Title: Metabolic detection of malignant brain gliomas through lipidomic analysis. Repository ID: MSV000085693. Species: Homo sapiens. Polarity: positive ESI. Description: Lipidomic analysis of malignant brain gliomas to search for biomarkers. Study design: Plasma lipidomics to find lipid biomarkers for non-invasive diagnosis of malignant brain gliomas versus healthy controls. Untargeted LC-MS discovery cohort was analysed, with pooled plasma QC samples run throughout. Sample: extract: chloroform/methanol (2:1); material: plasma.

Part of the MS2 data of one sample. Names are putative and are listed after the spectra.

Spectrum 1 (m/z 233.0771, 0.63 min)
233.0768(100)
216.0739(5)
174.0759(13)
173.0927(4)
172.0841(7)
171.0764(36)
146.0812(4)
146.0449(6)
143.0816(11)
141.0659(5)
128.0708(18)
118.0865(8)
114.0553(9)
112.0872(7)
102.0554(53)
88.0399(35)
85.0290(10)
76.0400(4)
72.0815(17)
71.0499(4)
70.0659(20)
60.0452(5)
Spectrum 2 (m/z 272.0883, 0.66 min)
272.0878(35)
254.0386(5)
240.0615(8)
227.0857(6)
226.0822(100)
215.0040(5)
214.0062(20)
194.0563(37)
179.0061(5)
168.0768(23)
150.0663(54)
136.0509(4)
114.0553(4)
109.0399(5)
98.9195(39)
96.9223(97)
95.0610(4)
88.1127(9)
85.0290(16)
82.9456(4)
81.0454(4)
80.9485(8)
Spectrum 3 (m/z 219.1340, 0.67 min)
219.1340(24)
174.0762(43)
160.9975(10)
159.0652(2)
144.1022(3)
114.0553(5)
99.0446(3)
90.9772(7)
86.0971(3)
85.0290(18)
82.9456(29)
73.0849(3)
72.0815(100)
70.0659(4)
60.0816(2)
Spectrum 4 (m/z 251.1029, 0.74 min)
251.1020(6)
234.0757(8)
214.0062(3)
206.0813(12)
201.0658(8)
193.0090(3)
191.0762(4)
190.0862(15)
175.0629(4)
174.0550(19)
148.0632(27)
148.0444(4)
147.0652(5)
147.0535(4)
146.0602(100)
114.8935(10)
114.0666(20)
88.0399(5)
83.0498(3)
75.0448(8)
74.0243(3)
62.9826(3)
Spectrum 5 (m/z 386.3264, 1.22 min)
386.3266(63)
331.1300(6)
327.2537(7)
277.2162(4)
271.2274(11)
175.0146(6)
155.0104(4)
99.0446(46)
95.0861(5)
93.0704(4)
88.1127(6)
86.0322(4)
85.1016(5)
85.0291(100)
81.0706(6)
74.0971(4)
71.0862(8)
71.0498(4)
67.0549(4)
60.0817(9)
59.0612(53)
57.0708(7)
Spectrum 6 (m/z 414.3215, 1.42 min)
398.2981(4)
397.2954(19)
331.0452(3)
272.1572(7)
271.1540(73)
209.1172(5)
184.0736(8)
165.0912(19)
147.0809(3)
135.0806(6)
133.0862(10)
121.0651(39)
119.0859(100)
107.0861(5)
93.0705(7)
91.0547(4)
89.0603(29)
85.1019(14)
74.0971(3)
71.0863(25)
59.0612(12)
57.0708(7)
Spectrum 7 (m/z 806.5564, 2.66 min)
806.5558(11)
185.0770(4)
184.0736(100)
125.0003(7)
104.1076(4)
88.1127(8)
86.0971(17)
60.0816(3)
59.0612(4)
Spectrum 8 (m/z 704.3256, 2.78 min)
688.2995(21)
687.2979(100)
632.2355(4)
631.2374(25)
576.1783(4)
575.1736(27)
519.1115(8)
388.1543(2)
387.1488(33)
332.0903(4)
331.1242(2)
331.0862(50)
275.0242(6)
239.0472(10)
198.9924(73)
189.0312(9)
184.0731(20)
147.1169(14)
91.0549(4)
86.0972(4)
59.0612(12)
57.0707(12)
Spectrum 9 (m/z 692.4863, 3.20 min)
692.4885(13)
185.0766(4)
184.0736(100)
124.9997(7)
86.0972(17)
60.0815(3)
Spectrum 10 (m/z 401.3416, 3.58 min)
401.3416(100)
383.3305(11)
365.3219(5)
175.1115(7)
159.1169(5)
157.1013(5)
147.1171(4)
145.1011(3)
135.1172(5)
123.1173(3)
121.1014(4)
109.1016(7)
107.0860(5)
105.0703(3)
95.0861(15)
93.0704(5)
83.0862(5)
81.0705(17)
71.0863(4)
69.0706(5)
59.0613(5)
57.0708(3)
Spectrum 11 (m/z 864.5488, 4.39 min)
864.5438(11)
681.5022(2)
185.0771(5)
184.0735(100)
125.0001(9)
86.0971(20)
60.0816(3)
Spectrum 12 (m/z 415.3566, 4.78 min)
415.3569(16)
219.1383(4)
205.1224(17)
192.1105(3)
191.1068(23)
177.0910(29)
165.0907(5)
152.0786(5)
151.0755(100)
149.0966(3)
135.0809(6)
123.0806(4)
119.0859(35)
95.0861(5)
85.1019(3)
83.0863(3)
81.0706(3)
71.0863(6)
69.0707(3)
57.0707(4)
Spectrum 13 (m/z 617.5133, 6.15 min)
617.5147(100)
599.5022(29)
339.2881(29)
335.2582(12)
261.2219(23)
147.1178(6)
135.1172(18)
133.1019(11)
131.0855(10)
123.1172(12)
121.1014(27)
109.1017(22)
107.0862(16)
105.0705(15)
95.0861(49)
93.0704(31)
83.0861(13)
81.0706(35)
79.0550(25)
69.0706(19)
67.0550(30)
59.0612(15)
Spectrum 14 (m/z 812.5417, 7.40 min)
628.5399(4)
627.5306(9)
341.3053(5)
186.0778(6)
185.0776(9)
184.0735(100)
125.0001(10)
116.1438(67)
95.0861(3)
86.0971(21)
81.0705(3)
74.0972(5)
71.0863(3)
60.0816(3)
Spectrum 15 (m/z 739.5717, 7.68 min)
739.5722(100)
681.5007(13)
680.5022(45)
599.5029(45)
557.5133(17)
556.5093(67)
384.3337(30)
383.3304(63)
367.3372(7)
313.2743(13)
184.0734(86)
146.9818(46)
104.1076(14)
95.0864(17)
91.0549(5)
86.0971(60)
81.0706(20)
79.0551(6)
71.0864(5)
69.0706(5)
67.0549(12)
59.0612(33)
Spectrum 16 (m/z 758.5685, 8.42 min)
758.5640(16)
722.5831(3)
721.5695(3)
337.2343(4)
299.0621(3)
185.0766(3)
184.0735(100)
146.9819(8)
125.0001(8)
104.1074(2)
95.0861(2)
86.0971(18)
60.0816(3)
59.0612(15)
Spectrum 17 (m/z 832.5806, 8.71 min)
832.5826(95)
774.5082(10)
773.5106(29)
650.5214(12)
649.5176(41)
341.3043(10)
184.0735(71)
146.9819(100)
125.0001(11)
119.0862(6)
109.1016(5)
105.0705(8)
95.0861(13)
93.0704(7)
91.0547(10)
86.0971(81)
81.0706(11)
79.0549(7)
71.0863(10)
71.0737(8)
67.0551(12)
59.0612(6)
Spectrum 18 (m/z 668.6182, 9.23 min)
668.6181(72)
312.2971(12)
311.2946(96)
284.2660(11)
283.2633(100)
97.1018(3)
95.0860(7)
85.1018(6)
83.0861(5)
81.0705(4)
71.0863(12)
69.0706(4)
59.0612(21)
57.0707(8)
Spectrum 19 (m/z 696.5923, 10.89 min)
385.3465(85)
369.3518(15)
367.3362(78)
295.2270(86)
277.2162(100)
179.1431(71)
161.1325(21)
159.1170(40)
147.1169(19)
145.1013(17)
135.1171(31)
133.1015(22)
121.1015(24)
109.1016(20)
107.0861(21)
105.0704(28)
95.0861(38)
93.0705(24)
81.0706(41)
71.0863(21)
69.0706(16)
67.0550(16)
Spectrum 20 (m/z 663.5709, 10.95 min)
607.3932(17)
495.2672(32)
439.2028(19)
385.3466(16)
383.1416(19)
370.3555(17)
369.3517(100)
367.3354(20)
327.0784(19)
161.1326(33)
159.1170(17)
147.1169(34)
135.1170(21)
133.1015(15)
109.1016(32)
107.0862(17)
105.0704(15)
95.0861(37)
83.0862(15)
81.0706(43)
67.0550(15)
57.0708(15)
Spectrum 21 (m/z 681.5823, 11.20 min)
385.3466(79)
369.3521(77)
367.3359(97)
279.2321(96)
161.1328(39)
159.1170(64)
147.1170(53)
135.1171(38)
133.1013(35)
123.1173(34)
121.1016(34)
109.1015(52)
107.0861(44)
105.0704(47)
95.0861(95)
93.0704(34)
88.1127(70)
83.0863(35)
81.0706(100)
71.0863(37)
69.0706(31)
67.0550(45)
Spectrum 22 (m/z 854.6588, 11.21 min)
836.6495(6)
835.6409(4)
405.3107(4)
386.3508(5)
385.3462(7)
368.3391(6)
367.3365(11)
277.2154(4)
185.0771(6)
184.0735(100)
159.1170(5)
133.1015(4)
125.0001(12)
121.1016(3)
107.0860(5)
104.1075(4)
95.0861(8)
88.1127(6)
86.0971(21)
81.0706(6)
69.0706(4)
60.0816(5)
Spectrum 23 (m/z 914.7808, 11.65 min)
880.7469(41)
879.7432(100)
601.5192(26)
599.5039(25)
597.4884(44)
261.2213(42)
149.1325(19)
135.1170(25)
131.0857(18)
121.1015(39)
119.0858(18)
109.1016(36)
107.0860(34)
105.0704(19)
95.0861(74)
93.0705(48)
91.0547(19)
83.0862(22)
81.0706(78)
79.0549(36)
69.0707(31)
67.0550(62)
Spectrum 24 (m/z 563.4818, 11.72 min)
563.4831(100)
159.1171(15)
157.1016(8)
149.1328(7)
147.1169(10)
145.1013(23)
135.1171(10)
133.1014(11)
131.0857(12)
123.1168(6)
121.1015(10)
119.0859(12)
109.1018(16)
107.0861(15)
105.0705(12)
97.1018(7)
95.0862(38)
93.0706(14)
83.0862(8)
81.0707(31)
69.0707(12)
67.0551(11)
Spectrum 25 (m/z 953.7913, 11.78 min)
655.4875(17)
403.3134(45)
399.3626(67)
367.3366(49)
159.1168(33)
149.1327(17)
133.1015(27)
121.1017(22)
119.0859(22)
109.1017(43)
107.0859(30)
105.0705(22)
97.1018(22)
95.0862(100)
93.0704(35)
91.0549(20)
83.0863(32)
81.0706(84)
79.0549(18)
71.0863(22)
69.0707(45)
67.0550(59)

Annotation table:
1 (233.0771): Composition C8H13N2O6+; not identified further. (p = 0.99).
Peak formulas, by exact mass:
60.0452 = C2H6NO+
70.0659 = C4H8N+
71.0499 = C4H7O+
72.0815 = C4H10N+
76.0400 = C2H6NO2+
85.0290 = C4H5O2+
88.0399 = C3H6NO2+
102.0554 = C4H8NO2+
114.0553 = C5H8NO2+
118.0865 = C5H12NO2+
128.0708 = C6H10NO2+
141.0659 = C6H9N2O2+
143.0816 = C6H11N2O2+
146.0449 = C5H8NO4+
146.0812 = C6H12NO3+
171.0764 = C7H11N2O3+
174.0759 = C7H12NO4+
216.0739 = C8H12N2O5+•
233.0768 = C8H13N2O6+ (precursor)
2 (272.0883): C10H14N3O6+; most likely C10H13N3O6 as [M+H]+. No structure assigned. (p = 0.93).
Peak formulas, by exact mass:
81.0454 = C4H5N2+
85.0290 = C4H5O2+
109.0399 = C5H5N2O+
114.0553 = C5H8NO2+
150.0663 = C7H8N3O+
168.0768 = C7H10N3O2+
194.0563 = C8H8N3O3+
226.0822 = C9H12N3O4+
240.0615 = C9H10N3O5+
272.0878 = C10H14N3O6+ (precursor)
3 (219.1340): C9H19N2O4+; most likely C9H18N2O4 as [M+H]+. No structure assigned. Likely class: Carboxylic acids and derivatives.
Peak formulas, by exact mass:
72.0815 = C4H10N+
85.0290 = C4H5O2+
114.0553 = C5H8NO2+
174.0762 = C7H12NO4+
219.1340 = C9H19N2O4+ (precursor)
4 (251.1029): C12H15N2O4+; most likely C12H14N2O4 as [M+H]+. No structure assigned.
Peak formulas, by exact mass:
75.0448 = C3H7O2+
88.0399 = C3H6NO2+
146.0602 = C9H8NO+
148.0632 = C8H8N2O+•
174.0550 = C10H8NO2+
190.0862 = C11H12NO2+
201.0658 = C11H9N2O2+
206.0813 = C11H12NO3+
234.0757 = C12H12NO4+
251.1020 = C12H15N2O4+ (precursor)
5 (386.3264): CAR 15:0, C22H43NO4, [M+H]+; acylcarnitine by its class-specific fragments. The spectrum gives chain length, not branching or attachment site.
Peak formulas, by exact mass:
57.0708 = C4H9+
60.0817 = C3H10N+
67.0549 = C5H7+
71.0498 = C4H7O+
71.0862 = C5H11+
81.0706 = C6H9+
85.0291 = C4H5O2+
85.1016 = C6H13+
88.1127 = C5H14N+
95.0861 = C7H11+
99.0446 = C5H7O2+
271.2274 = C16H31O3+
327.2537 = C19H35O4+
386.3266 = C22H44NO4+ (precursor)
6 (414.3215): Composition C23H44NO5+; not identified further. (p = 0.98).
Peak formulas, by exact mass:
57.0708 = C4H9+
71.0863 = C5H11+
85.1019 = C6H13+
91.0547 = C7H7+
93.0705 = C7H9+
107.0861 = C8H11+
119.0859 = C9H11+
121.0651 = C8H9O+
135.0806 = C9H11O+
165.0912 = C10H13O2+
209.1172 = C12H17O3+
271.1540 = C14H23O5+
397.2954 = C23H41O5+
7 (806.5564): Composition C42H81NO11P+; not identified further. Likely class: Glycerophospholipids.
Peak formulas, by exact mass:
86.0971 = C5H12N+
88.1127 = C5H14N+
125.0003 = C2H6O4P+
806.5558 = C42H81NO11P+ (precursor)
8 (704.3256): The ion is best explained as C38H44F2N5O6+.
Peak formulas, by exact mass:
57.0707 = C4H9+
59.0612 = C2H7N2+
147.1169 = C11H15+
519.1115 = C26H17F2N4O6+
575.1736 = C30H25F2N4O6+
631.2374 = C34H33F2N4O6+
632.2355 = C33H32F2N5O6+
687.2979 = C38H41F2N4O6+
9 (692.4863): Composition C36H71NO9P+; not identified further. Likely class: Glycerophospholipids.
Peak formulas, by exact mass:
86.0972 = C5H12N+
124.9997 = C2H6O4P+
692.4885 = C36H71NO9P+ (precursor)
10 (401.3416): Composition C27H45O2+; not identified further. (p = 1.00).
Peak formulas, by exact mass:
57.0708 = C4H9+
69.0706 = C5H9+
71.0863 = C5H11+
81.0705 = C6H9+
83.0862 = C6H11+
93.0704 = C7H9+
95.0861 = C7H11+
105.0703 = C8H9+
107.0860 = C8H11+
109.1016 = C8H13+
121.1014 = C9H13+
123.1173 = C9H15+
135.1172 = C10H15+
145.1011 = C11H13+
147.1171 = C11H15+
157.1013 = C12H13+
159.1169 = C12H15+
175.1115 = C12H15O+
365.3219 = C27H41+
383.3305 = C27H43O+
401.3416 = C27H45O2+ (precursor)
11 (864.5488): Level 4: C51H79NO8P+.
Peak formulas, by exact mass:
86.0971 = C5H12N+
125.0001 = C2H6O4P+
12 (415.3566): Composition C28H47O2+; not identified further. (p = 0.94).
Peak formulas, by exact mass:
57.0707 = C4H9+
71.0863 = C5H11+
95.0861 = C7H11+
119.0859 = C9H11+
135.0809 = C9H11O+
151.0755 = C9H11O2+
165.0907 = C10H13O2+
177.0910 = C11H13O2+
191.1068 = C12H15O2+
205.1224 = C13H17O2+
219.1383 = C14H19O2+
415.3569 = C28H47O2+ (precursor)
Chance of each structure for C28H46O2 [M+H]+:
CC(C)=CCCC(C)CCCC(C)CCCC1(C)CCc2cc(O)c(C)c(C)c2O1, p=0.23
CC(=CCCC1(C)CCc2c(C)c(O)cc(C)c2O1)CCCC(C)CCCC(C)C, p=0.16
CC(=CCC1=C(C)C(=O)C=C(C)C1=O)CCCC(C)CCCC(C)CCCC(C)C, p=0.03
something else, p=0.58
13 (617.5133): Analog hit: DG 36:6 | [M+H]+ | delta +4.0313 | +H4. 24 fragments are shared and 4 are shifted. Formula C39H68O5, [M+H]+. The formula is firmer than the structure.
Peak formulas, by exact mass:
67.0550 = C5H7+
69.0706 = C5H9+
79.0550 = C6H7+
81.0706 = C6H9+
83.0861 = C6H11+
93.0704 = C7H9+
95.0861 = C7H11+
105.0705 = C8H9+
107.0862 = C8H11+
109.1017 = C8H13+
121.1014 = C9H13+
123.1172 = C9H15+
131.0855 = C10H11+
133.1019 = C10H13+
135.1172 = C10H15+
147.1178 = C11H15+
261.2219 = C18H29O+
335.2582 = C21H35O3+
617.5147 = C39H69O5+ (precursor)
14 (812.5417): Composition C44H79NO10P+; not identified further. Likely class: Glycerophospholipids. (p = 0.97).
Peak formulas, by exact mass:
74.0972 = C4H12N+
86.0971 = C5H12N+
116.1438 = C7H18N+
125.0001 = C2H6O4P+
341.3053 = C21H41O3+
15 (739.5717): Composition C40H81N2NaO6P+; not identified further. Likely class: Sphingolipids.
Peak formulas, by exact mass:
59.0612 = C2H7N2+
67.0549 = C5H7+
69.0706 = C5H9+
71.0864 = C5H11+
79.0551 = C6H7+
81.0706 = C6H9+
86.0971 = C5H12N+
91.0549 = C7H7+
95.0864 = C7H11+
104.1076 = C5H14NO+
680.5022 = C37H72NNaO6P+
681.5007 = C36H71N2NaO6P+
739.5722 = C40H81N2NaO6P+ (precursor)
16 (758.5685): [M+H]+ of PC 34:2, C42H80NO8P. (p = 0.95).
Peak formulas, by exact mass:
86.0971 = C5H12N+
125.0001 = C2H6O4P+
758.5640 = C42H81NO8P+ (precursor)
17 (832.5806): Ion formula probably C46H84NNaO8P+. Likely class: Glycerophospholipids. (p = 0.57).
Peak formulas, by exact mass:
67.0551 = C5H7+
71.0863 = C5H11+
79.0549 = C6H7+
81.0706 = C6H9+
86.0971 = C5H12N+
91.0547 = C7H7+
93.0704 = C7H9+
95.0861 = C7H11+
105.0705 = C8H9+
109.1016 = C8H13+
119.0862 = C9H11+
146.9819 = C2H5NaO4P+
341.3043 = C21H41O3+
773.5106 = C43H75NaO8P+
774.5082 = C42H74NNaO8P+
832.5826 = C46H84NNaO8P+ (precursor)
18 (668.6182): Ion formula probably C41H82NO5+.
Peak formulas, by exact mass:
57.0707 = C4H9+
71.0863 = C5H11+
83.0861 = C6H11+
85.1018 = C6H13+
95.0860 = C7H11+
283.2633 = C18H35O2+
311.2946 = C20H39O2+
668.6181 = C41H82NO5+ (precursor)
19 (696.5923): C45H78NO4+; most likely C45H74O4 as [M+NH4]+. No structure assigned. (p = 0.94).
Peak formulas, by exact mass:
67.0550 = C5H7+
69.0706 = C5H9+
71.0863 = C5H11+
81.0706 = C6H9+
93.0705 = C7H9+
95.0861 = C7H11+
105.0704 = C8H9+
107.0861 = C8H11+
109.1016 = C8H13+
121.1015 = C9H13+
133.1015 = C10H13+
135.1171 = C10H15+
145.1013 = C11H13+
147.1169 = C11H15+
159.1170 = C12H15+
161.1325 = C12H17+
179.1431 = C12H19O+
277.2162 = C18H29O2+
295.2270 = C18H31O3+
367.3362 = C27H43+
369.3518 = C27H45+
385.3465 = C27H45O+
20 (663.5709): C45H75O3+; most likely C45H74O3 as [M+H]+. No structure assigned. (p = 0.96).
Peak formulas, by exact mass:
57.0708 = C4H9+
67.0550 = C5H7+
81.0706 = C6H9+
83.0862 = C6H11+
95.0861 = C7H11+
105.0704 = C8H9+
107.0862 = C8H11+
109.1016 = C8H13+
133.1015 = C10H13+
135.1170 = C10H15+
147.1169 = C11H15+
159.1170 = C12H15+
161.1326 = C12H17+
367.3354 = C27H43+
369.3517 = C27H45+
385.3466 = C27H45O+
21 (681.5823): Composition C45H77O4+; not identified further. Another ion of the same compound would help confirm this.
Peak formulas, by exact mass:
67.0550 = C5H7+
69.0706 = C5H9+
71.0863 = C5H11+
81.0706 = C6H9+
83.0863 = C6H11+
93.0704 = C7H9+
95.0861 = C7H11+
105.0704 = C8H9+
107.0861 = C8H11+
109.1015 = C8H13+
121.1016 = C9H13+
123.1173 = C9H15+
133.1013 = C10H13+
135.1171 = C10H15+
147.1170 = C11H15+
159.1170 = C12H15+
161.1328 = C12H17+
279.2321 = C18H31O2+
367.3359 = C27H43+
369.3521 = C27H45+
385.3466 = C27H45O+
22 (854.6588): Level 4: C49H93NO8P+.
Peak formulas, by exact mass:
60.0816 = C3H10N+
81.0706 = C6H9+
86.0971 = C5H12N+
88.1127 = C5H14N+
95.0861 = C7H11+
104.1075 = C5H14NO+
107.0860 = C8H11+
125.0001 = C2H6O4P+
159.1170 = C12H15+
367.3365 = C27H43+
385.3462 = C27H45O+
23 (914.7808): Composition C57H104NO7+; not identified further. Likely class: Glycerolipids.
Peak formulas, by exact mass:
67.0550 = C5H7+
69.0707 = C5H9+
79.0549 = C6H7+
81.0706 = C6H9+
83.0862 = C6H11+
91.0547 = C7H7+
93.0705 = C7H9+
95.0861 = C7H11+
105.0704 = C8H9+
107.0860 = C8H11+
109.1016 = C8H13+
119.0858 = C9H11+
121.1015 = C9H13+
131.0857 = C10H11+
135.1170 = C10H15+
149.1325 = C11H17+
261.2213 = C18H29O+
597.4884 = C39H65O4+
599.5039 = C39H67O4+
601.5192 = C39H69O4+
879.7432 = C57H99O6+
24 (563.4818): The ion is best explained as C39H63O2+.
Peak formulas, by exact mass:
67.0551 = C5H7+
69.0707 = C5H9+
81.0707 = C6H9+
83.0862 = C6H11+
93.0706 = C7H9+
95.0862 = C7H11+
97.1018 = C7H13+
105.0705 = C8H9+
107.0861 = C8H11+
109.1018 = C8H13+
119.0859 = C9H11+
121.1015 = C9H13+
123.1168 = C9H15+
131.0857 = C10H11+
133.1014 = C10H13+
135.1171 = C10H15+
145.1013 = C11H13+
147.1169 = C11H15+
149.1328 = C11H17+
157.1016 = C12H13+
159.1171 = C12H15+
563.4831 = C39H63O2+ (precursor)
25 (953.7913): Composition C59H105N2O7+; not identified further. Another ion of the same compound would help confirm this.
Peak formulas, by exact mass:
67.0550 = C5H7+
69.0707 = C5H9+
71.0863 = C5H11+
79.0549 = C6H7+
81.0706 = C6H9+
83.0863 = C6H11+
91.0549 = C7H7+
93.0704 = C7H9+
95.0862 = C7H11+
97.1018 = C7H13+
105.0705 = C8H9+
107.0859 = C8H11+
109.1017 = C8H13+
119.0859 = C9H11+
121.1017 = C9H13+
133.1015 = C10H13+
149.1327 = C11H17+
159.1168 = C12H15+
367.3366 = C27H43+
403.3134 = C28H39N2+
655.4875 = C40H65NO6+•
